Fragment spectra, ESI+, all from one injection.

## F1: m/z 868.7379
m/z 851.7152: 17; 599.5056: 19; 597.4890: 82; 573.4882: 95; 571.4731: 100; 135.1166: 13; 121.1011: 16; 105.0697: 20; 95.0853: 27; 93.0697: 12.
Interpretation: Lipid: TG 52:6 (C55H94O6, [M+NH4]+). Observed at 673 s. Collision energy 35.
Peak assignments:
  597.4890: C39H65O4+
  573.4882: C37H65O4+
  571.4731: C37H63O4+
  135.1166: C10H15+
  121.1011: C9H13+
  105.0697: C8H9+
  95.0853: C7H11+
  93.0697: C7H9+

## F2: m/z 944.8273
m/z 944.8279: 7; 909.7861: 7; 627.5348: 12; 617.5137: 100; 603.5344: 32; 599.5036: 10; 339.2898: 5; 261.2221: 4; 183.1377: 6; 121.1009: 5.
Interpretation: Ion formula probably C59H110NO7+. Observed at 656 s. Collision energy 35.
Peak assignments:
  944.8279: C59H110NO7+ precursor
  909.7861: C59H105O6+
  627.5348: C41H71O4+
  617.5137: C39H69O5+
  603.5344: C39H71O4+
  599.5036: C39H67O4+
  339.2898: C21H39O3+
  183.1377: C11H19O2+
  121.1009: C9H13+

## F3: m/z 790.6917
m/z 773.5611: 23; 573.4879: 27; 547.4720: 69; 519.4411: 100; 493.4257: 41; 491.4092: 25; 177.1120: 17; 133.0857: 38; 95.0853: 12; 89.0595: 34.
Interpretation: Ion formula probably C49H92NO6+. Observed at 659 s. Collision energy 35.
Peak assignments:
  573.4879: C37H65O4+
  547.4720: C35H63O4+
  519.4411: C33H59O4+
  493.4257: C31H57O4+
  491.4092: C31H55O4+
  95.0853: C7H11+

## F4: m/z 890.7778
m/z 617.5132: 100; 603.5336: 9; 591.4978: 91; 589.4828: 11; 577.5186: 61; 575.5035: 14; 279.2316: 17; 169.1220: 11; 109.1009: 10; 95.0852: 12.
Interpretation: C55H100O7, [M+NH4]+: TG 52:3;O or an isomer (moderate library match). Class: triacylglycerol. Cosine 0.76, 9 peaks. Observed at 651 s. Collision energy 35.
Peak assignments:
  617.5132: C39H69O5+
  603.5336: C39H71O4+
  591.4978: C37H67O5+
  589.4828: C37H65O5+
  577.5186: C37H69O4+
  279.2316: C18H31O2+

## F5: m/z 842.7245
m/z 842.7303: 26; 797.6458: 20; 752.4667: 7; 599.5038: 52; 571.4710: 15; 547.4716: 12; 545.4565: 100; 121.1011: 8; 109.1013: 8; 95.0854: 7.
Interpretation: Level 3: TG 50:5 | C53H92O6 | [M+NH4]+. Observed at 665 s. Collision energy 35.
Peak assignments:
  842.7303: C53H96NO6+ precursor
  599.5038: C39H67O4+
  571.4710: C37H63O4+
  547.4716: C35H63O4+
  545.4565: C35H61O4+
  121.1011: C9H13+
  109.1013: C8H13+
  95.0854: C7H11+

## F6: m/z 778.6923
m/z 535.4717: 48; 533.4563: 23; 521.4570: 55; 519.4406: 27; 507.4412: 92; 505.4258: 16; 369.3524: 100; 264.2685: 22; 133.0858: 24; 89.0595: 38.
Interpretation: The ion is C48H92NO6+. Class: Glycerolipids. (p = 0.99). Observed at 682 s. Collision energy 35.
Peak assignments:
  535.4717: C34H63O4+
  533.4563: C34H61O4+
  521.4570: C33H61O4+
  519.4406: C33H59O4+
  507.4412: C32H59O4+
  505.4258: C32H57O4+
  369.3524: C27H45+
  264.2685: C18H34N+

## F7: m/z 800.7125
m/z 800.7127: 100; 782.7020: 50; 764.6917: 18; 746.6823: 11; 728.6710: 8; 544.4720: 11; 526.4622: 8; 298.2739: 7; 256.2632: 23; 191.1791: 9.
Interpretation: Likely formula C51H93NO5 ([M+H]+, ion C51H94NO5+). (p = 0.93). Observed at 652 s. Collision energy 35.
Peak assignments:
  800.7127: C51H94NO5+ precursor
  782.7020: C51H92NO4+
  764.6917: C51H90NO3+
  746.6823: C51H88NO2+
  728.6710: C51H86NO+
  544.4720: C35H62NO3+
  526.4622: C35H60NO2+
  298.2739: C18H36NO2+
  256.2632: C16H34NO+
  191.1791: C14H23+

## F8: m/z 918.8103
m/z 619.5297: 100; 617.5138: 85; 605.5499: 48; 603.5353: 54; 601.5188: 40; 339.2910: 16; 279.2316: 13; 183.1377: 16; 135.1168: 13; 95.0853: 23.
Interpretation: Likely formula C57H104O7 ([M+NH4]+, ion C57H108NO7+). Class: Glycerolipids. (p = 0.96). Observed at 685 s. Collision energy 35.
Peak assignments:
  619.5297: C39H71O5+
  617.5138: C39H69O5+
  605.5499: C39H73O4+
  603.5353: C39H71O4+
  601.5188: C39H69O4+
  339.2910: C24H37N+•
  279.2316: C18H31O2+
  183.1377: C11H19O2+
  135.1168: C10H15+
  95.0853: C7H11+

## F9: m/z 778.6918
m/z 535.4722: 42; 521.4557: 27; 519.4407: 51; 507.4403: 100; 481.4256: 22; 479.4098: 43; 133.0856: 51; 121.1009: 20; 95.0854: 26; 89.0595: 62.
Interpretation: Likely formula C48H88O6 ([M+NH4]+, ion C48H92NO6+). Class: Glycerolipids. (p = 0.93). Observed at 673 s. Collision energy 35.
Peak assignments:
  535.4722: C34H63O4+
  521.4557: C33H61O4+
  519.4407: C33H59O4+
  507.4403: C32H59O4+
  481.4256: C30H57O4+
  479.4098: C30H55O4+
  121.1009: C9H13+
  95.0854: C7H11+

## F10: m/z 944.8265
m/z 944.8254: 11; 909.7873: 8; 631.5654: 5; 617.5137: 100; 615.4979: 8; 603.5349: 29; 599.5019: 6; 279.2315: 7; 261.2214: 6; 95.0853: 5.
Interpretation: Ion formula probably C59H110NO7+. Observed at 660 s. Collision energy 35.
Peak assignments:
  944.8254: C59H110NO7+ precursor
  909.7873: C59H105O6+
  631.5654: C41H75O4+
  617.5137: C39H69O5+
  615.4979: C39H67O5+
  603.5349: C39H71O4+
  599.5019: C39H67O4+
  279.2315: C18H31O2+
  261.2214: C18H29O+
  95.0853: C7H11+

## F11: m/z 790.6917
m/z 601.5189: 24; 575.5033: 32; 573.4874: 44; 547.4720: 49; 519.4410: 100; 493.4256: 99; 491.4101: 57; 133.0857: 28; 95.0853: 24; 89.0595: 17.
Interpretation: Level 3: TG 46:3 | C49H88O6 | [M+NH4]+. Observed at 662 s. Collision energy 35.
Peak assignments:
  601.5189: C39H69O4+
  575.5033: C37H67O4+
  573.4874: C37H65O4+
  547.4720: C35H63O4+
  519.4410: C33H59O4+
  493.4256: C31H57O4+
  491.4101: C31H55O4+
  95.0853: C7H11+

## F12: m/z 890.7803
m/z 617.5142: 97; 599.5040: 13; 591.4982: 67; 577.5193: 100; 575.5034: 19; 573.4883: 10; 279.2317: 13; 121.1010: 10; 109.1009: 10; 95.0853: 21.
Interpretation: [M+NH4]+ of C55H100O7. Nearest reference: TG 52:3;O; the fit is partial. Class: triacylglycerol. Observed at 669 s. Collision energy 35.
Peak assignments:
  617.5142: C39H69O5+
  591.4982: C37H67O5+
  577.5193: C37H69O4+
  575.5034: C37H67O4+
  573.4883: C37H65O4+
  279.2317: C18H31O2+
  121.1010: C9H13+
  109.1009: C8H13+
  95.0853: C7H11+

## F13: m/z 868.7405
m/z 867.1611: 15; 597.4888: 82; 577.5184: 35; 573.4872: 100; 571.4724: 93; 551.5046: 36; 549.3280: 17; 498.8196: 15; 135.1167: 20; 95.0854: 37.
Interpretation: The ion is C55H98NO6+. Class: Glycerolipids. (p = 0.97). Observed at 670 s. Collision energy 35.
Peak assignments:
  597.4888: C39H65O4+
  577.5184: C37H69O4+
  573.4872: C37H65O4+
  571.4724: C37H63O4+
  135.1167: C10H15+
  95.0854: C7H11+

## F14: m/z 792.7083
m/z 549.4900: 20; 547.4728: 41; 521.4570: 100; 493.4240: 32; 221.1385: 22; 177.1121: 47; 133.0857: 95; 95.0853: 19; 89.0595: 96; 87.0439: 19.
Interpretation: Ion formula probably C49H94NO6+. Observed at 682 s. Collision energy 35.
Peak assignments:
  547.4728: C35H63O4+
  521.4570: C33H61O4+
  493.4240: C31H57O4+
  95.0853: C7H11+
  87.0439: C4H7O2+

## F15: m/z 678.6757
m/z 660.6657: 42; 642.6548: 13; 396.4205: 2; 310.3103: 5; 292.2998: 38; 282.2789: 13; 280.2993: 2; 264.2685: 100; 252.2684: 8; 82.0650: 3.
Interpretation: Lipid: Cer 44:1;O2 (C44H87NO3, [M+H]+). Observed at 663 s. Collision energy 35.
Peak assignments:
  660.6657: C44H86NO2+
  642.6548: C44H84NO+
  310.3103: C20H40NO+
  292.2998: C20H38N+
  282.2789: C18H36NO+
  264.2685: C18H34N+
  252.2684: C17H34N+

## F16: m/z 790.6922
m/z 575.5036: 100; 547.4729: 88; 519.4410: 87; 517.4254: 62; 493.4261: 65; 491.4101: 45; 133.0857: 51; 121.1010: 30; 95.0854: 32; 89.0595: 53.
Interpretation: Likely formula C49H88O6 ([M+NH4]+, ion C49H92NO6+). Class: Glycerolipids. (p = 0.97). Observed at 668 s. Collision energy 35.
Peak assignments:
  575.5036: C37H67O4+
  547.4729: C35H63O4+
  519.4410: C33H59O4+
  517.4254: C33H57O4+
  493.4261: C31H57O4+
  491.4101: C31H55O4+
  121.1010: C9H13+
  95.0854: C7H11+

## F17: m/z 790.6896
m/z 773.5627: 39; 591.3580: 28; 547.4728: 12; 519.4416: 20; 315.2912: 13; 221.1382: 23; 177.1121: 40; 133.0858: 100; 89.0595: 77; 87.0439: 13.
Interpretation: Level 3: TG 46:3 | C49H88O6 | [M+NH4]+. Observed at 656 s. Collision energy 35.
Peak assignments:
  547.4728: C35H63O4+
  519.4416: C33H59O4+
  315.2912: C22H37N+•
  87.0439: C4H7O2+

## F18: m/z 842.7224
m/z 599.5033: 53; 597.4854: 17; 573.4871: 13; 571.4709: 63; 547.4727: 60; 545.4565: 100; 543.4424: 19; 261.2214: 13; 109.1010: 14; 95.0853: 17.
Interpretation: [M+NH4]+ of TG 50:5, C53H92O6 (rule-based lipid annotation). Sum composition; the individual chains are not resolved. Observed at 669 s. Collision energy 35.
Peak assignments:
  599.5033: C39H67O4+
  597.4854: C39H65O4+
  573.4871: C37H65O4+
  571.4709: C37H63O4+
  547.4727: C35H63O4+
  545.4565: C35H61O4+
  261.2214: C18H29O+
  109.1010: C8H13+
  95.0853: C7H11+

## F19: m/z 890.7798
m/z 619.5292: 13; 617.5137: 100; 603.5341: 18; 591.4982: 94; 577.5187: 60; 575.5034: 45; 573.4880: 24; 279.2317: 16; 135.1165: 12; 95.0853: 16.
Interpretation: Level 3: C55H100O7 | [M+NH4]+ | TG 52:3;O or isomer. (triacylglycerol). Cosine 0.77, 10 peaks. Observed at 662 s. Collision energy 35.
Peak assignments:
  617.5137: C39H69O5+
  603.5341: C39H71O4+
  591.4982: C37H67O5+
  577.5187: C37H69O4+
  279.2317: C18H31O2+

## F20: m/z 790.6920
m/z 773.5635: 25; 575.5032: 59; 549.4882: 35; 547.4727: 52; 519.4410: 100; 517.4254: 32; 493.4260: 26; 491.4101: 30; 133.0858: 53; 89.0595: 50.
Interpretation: Ion formula probably C49H92NO6+. Observed at 671 s. Collision energy 35.
Peak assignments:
  575.5032: C37H67O4+
  549.4882: C35H65O4+
  547.4727: C35H63O4+
  519.4410: C33H59O4+
  517.4254: C33H57O4+
  493.4260: C31H57O4+
  491.4101: C31H55O4+

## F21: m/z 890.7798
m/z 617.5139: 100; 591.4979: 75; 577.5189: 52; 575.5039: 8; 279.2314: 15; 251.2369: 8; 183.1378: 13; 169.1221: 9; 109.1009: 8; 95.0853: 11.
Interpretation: Likely formula C55H100O7 ([M+NH4]+, ion C55H104NO7+). Class: Glycerolipids. (p = 0.99). Observed at 654 s. Collision energy 35.
Peak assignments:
  617.5139: C39H69O5+
  591.4979: C37H67O5+
  577.5189: C37H69O4+
  575.5039: C37H67O4+
  279.2314: C18H31O2+
  251.2369: C17H31O+
  183.1378: C11H19O2+
  169.1221: C10H17O2+
  109.1009: C8H13+
  95.0853: C7H11+

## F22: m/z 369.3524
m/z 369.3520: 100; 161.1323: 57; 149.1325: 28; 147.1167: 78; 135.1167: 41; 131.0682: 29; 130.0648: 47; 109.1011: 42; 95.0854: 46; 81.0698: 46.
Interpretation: The ion is C27H45+. Class: Steroids and steroid derivatives. (p = 1.00). Observed at 677 s. Collision energy 35.
Peak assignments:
  369.3520: C27H45+ precursor
  161.1323: C12H17+
  149.1325: C11H17+
  147.1167: C11H15+
  135.1167: C10H15+
  109.1011: C8H13+
  95.0854: C7H11+
  81.0698: C6H9+

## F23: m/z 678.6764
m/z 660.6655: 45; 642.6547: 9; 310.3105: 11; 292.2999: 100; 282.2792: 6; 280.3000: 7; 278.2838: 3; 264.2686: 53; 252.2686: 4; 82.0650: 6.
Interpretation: [M+H]+ of Cer 44:1;O2, C44H87NO3 (rule-based lipid annotation). Observed at 657 s. Collision energy 35.
Peak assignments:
  660.6655: C44H86NO2+
  642.6547: C44H84NO+
  310.3105: C20H40NO+
  292.2999: C20H38N+
  282.2792: C18H36NO+
  280.3000: C19H38N+
  264.2686: C18H34N+
  82.0650: C5H8N+

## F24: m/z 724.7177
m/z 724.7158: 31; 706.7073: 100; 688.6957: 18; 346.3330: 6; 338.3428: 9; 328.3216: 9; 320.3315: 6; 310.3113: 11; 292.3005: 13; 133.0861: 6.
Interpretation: Likely formula C46H93NO4 ([M+H]+, ion C46H94NO4+). Class: Sphingolipids. (p = 0.95). Observed at 673 s. Collision energy 35.
Peak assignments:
  724.7158: C46H94NO4+ precursor
  706.7073: C46H92NO3+
  688.6957: C46H90NO2+
  328.3216: C20H42NO2+
  320.3315: C22H42N+
  310.3113: C20H40NO+
  292.3005: C20H38N+

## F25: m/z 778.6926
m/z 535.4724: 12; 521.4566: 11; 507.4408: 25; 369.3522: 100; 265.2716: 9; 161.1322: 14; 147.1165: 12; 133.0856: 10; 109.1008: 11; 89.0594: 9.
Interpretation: Likely formula C48H88O6 ([M+NH4]+, ion C48H92NO6+). Class: Glycerolipids. (p = 0.92). Observed at 679 s. Collision energy 35.
Peak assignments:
  535.4724: C34H63O4+
  521.4566: C33H61O4+
  507.4408: C32H59O4+
  369.3522: C27H45+
  161.1322: C12H17+
  147.1165: C11H15+
  109.1008: C8H13+

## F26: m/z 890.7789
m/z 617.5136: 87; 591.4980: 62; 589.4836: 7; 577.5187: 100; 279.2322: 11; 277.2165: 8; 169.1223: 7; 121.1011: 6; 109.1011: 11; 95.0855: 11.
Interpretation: Level 3: C55H100O7 | [M+NH4]+ | TG 52:3;O or isomer. (triacylglycerol). Observed at 673 s. Collision energy 35.
Peak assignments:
  617.5136: C39H69O5+
  591.4980: C37H67O5+
  577.5187: C37H69O4+
  279.2322: C18H31O2+
  121.1011: C9H13+
  109.1011: C8H13+
  95.0855: C7H11+

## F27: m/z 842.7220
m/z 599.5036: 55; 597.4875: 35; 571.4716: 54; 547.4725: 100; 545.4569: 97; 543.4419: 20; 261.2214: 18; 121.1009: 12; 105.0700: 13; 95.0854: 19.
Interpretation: triacylglycerol; TG 50:5; C53H92O6; [M+NH4]+. Observed at 671 s. Collision energy 35.
Peak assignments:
  599.5036: C39H67O4+
  597.4875: C39H65O4+
  571.4716: C37H63O4+
  547.4725: C35H63O4+
  545.4569: C35H61O4+
  543.4419: C35H59O4+
  261.2214: C18H29O+
  121.1009: C9H13+
  105.0700: C8H9+
  95.0854: C7H11+

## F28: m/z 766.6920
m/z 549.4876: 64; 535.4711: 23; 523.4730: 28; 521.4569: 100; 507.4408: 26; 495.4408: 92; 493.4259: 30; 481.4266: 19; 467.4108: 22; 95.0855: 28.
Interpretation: Level 3: TG 44:1 | C47H88O6 | [M+NH4]+. Observed at 682 s. Collision energy 35.
Peak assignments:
  549.4876: C35H65O4+
  535.4711: C34H63O4+
  523.4730: C33H63O4+
  521.4569: C33H61O4+
  507.4408: C32H59O4+
  495.4408: C31H59O4+
  493.4259: C31H57O4+
  467.4108: C29H55O4+
  95.0855: C7H11+

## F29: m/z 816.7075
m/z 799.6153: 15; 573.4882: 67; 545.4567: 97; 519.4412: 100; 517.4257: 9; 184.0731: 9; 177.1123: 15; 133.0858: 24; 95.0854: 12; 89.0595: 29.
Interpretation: Likely formula C51H90O6 ([M+NH4]+, ion C51H94NO6+). Class: Glycerolipids. (p = 0.94). Observed at 662 s. Collision energy 35.
Peak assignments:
  573.4882: C37H65O4+
  545.4567: C35H61O4+
  519.4412: C33H59O4+
  517.4257: C33H57O4+
  95.0854: C7H11+

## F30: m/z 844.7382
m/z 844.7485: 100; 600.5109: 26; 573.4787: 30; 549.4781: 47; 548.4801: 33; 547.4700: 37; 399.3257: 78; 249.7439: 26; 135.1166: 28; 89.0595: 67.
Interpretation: Ion formula probably C53H98NO6+. Observed at 670 s. Collision energy 35.
Peak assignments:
  600.5109: C39H68O4+•
  548.4801: C35H64O4+•
  547.4700: C35H63O4+
  399.3257: C27H43O2+
  135.1166: C10H15+

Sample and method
Organism: Homo sapiens
Acquired on: Obitrap ID-X Tribrid
Method: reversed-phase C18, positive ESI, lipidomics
Clinical group: deceased body donor
Time: 834 days post-mortem
Material: tibial bone
Decomposition stage: Skeletonised
Dataset: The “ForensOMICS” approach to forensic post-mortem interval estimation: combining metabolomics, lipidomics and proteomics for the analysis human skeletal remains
